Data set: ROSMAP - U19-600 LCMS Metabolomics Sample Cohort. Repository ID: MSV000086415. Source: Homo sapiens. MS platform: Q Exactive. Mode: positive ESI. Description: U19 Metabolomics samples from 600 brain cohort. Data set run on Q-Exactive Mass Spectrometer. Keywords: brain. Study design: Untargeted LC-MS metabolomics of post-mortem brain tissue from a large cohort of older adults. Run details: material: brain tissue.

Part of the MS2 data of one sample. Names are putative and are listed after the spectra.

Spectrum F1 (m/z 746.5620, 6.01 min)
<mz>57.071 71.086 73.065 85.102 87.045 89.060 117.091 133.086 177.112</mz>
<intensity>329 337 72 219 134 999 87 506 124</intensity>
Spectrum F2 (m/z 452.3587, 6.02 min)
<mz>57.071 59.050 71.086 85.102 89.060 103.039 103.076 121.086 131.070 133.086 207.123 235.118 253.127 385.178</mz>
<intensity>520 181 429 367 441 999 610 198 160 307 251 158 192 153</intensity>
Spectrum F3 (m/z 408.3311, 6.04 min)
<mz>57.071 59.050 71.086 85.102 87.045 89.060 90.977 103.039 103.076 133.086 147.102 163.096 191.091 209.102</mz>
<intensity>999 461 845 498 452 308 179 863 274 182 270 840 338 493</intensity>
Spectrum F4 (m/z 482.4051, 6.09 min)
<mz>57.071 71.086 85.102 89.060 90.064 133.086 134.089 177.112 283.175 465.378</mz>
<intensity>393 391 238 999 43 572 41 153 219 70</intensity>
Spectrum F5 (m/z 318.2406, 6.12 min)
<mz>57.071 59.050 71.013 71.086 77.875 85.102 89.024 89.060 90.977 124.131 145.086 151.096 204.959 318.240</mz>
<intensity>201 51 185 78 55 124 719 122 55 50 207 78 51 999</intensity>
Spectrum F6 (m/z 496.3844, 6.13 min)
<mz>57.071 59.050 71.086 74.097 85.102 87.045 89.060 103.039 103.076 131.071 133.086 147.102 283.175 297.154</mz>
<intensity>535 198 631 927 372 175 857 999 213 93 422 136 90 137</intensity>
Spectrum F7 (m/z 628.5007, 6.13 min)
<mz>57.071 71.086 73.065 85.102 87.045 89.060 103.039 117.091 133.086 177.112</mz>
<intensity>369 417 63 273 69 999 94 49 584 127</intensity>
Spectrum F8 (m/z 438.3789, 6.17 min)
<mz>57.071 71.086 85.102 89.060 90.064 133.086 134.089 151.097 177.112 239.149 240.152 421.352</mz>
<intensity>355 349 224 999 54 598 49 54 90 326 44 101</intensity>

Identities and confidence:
F1 (746.5620): C37H80NO13+; most likely C37H76O13 as [M+NH4]+. No structure assigned. Likely class: Organooxygen compounds. Estimated probability 0.98.
Structure candidates for C37H76O13 [M+NH4]+, most likely first: CCCCCCCCCCCCCOCCOCCOCCOCCOCCOCCOCCOCCOCCOCCOCCOCCO: 0.30 | CC(C)CCCCCCCCCCOCCOCCOCCOCCOCCOCCOCCOCCOCCOCCOCCOCCO: 0.06 | something else: 0.64
Peak formulas, by exact mass: 177.112 = C8H17O4+ | 133.086 = C6H13O3+ | 117.091 = C6H13O2+ | 89.060 = C4H9O2+ | 87.045 = C4H7O2+ | 85.102 = C6H13+ | 73.065 = C4H9O+ | 71.086 = C5H11+ | 57.071 = C4H9+
F2 (452.3587): C23H50NO7+; most likely C23H46O7 as [M+NH4]+. No structure assigned. Likely class: Carboxylic acids and derivatives.
Structure candidates for C23H46O7 [M+NH4]+, most likely first: CCCCCCCCCCCCCOCCOCCOCCOCCOCC(=O)O: 0.30 | CCCCCCCCCCCCCOC(=O)COCCOCCOCCOCCO: 0.18 | something else: 0.52
Peak formulas, by exact mass: 235.118 = C10H19O6+ | 207.123 = C9H19O5+ | 133.086 = C6H13O3+ | 131.070 = C6H11O3+ | 121.086 = C5H13O3+ | 103.076 = C5H11O2+ | 103.039 = C4H7O3+ | 89.060 = C4H9O2+ | 85.102 = C6H13+ | 71.086 = C5H11+ | 59.050 = C3H7O+ | 57.071 = C4H9+
F3 (408.3311): C21H46NO6+; most likely C21H42O6 as [M+NH4]+. No structure assigned. Likely class: Carboxylic acids and derivatives.
Structure candidates for C21H42O6 [M+NH4]+, most likely first: 2-[2-[2-(2-tridecoxyethoxy)ethoxy]ethoxy]acetic acid, CCCCCCCCCCCCCOCCOCCOCCOCC(=O)O: 0.30 | something else: 0.70
Peak formulas, by exact mass: 209.102 = C8H17O6+ (C13H29N lost) | 191.091 = C8H15O5+ | 163.096 = C7H15O4+ | 147.102 = C7H15O3+ | 103.076 = C5H11O2+ | 103.039 = C4H7O3+ | 87.045 = C4H7O2+ | 85.102 = C6H13+ | 71.086 = C5H11+ | 59.050 = C3H7O+ | 57.071 = C4H9+
F4 (482.4051): C25H56NO7+; most likely C25H52O7 as [M+NH4]+. No structure assigned. Likely class: Organooxygen compounds. Estimated probability 1.00.
Structure candidates for C25H52O7 [M+NH4]+, most likely first: CCCCCCCCCCCCCOCCOCCOCCOCCOCCOCCO: 0.30 | CC(C)CCCCCCCCCCOCCOCCOCCOCCOCCOCCO: 0.11 | something else: 0.59
Peak formulas, by exact mass: 465.378 = C25H53O7+ (NH3 lost) | 283.175 = C12H27O7+ (C13H29N lost) | 85.102 = C6H13+ | 71.086 = C5H11+ | 57.071 = C4H9+
F5 (318.2406): Composition C18H33NNaO2+; not identified further. Another ion of the same compound would help confirm this. Estimated probability 0.98.
Peak formulas, by exact mass: 318.240 = C18H33NNaO2+ (precursor) | 85.102 = C6H13+ | 71.086 = C5H11+ | 71.013 = C3H3O2+ | 59.050 = C3H7O+ | 57.071 = C4H9+
F6 (496.3844): Composition C25H54NO8+; not identified further. Likely class: Carboxylic acids and derivatives. Estimated probability 0.93.
Peak formulas, by exact mass: 297.154 = C12H25O8+ (C13H29N lost) | 147.102 = C7H15O3+ | 133.086 = C6H13O3+ | 131.071 = C6H11O3+ | 103.076 = C5H11O2+ | 103.039 = C4H7O3+ | 89.060 = C4H9O2+ | 87.045 = C4H7O2+ | 85.102 = C6H13+ | 71.086 = C5H11+ | 59.050 = C3H7O+ | 57.071 = C4H9+
F7 (628.5007): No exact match. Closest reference: Polidocanol, CCCCCCCCCCCCOCCOCCOCCOCCOCCOCCOCCOCCOCCO ([M+NH4]+ 600.4681), shifted by +28.0313 (+C2H4). Formula C32H66O10, [M+NH4]+. Reads as C2H4 more (chain two carbons longer, or two methyls). The formula is firmer than the structure.
Peak formulas, by exact mass: 177.112 = C8H17O4+ | 133.086 = C6H13O3+ | 117.091 = C6H13O2+ | 89.060 = C4H9O2+ | 87.045 = C4H7O2+ | 85.102 = C6H13+ | 73.065 = C4H9O+ | 71.086 = C5H11+ | 57.071 = C4H9+
F8 (438.3789): C23H52NO6+; most likely C23H48O6 as [M+NH4]+. No structure assigned. Likely class: Organooxygen compounds.
Structure candidates for C23H48O6 [M+NH4]+, most likely first: 2-[2-[2-[2-(2-tridecoxyethoxy)ethoxy]ethoxy]ethoxy]ethanol, CCCCCCCCCCCCCOCCOCCOCCOCCOCCO: 0.30 | something else: 0.70
Peak formulas, by exact mass: 421.352 = C23H49O6+ (NH3 lost) | 239.149 = C10H23O6+ (C13H29N lost) | 151.097 = C6H15O4+ | 85.102 = C6H13+ | 71.086 = C5H11+ | 57.071 = C4H9+
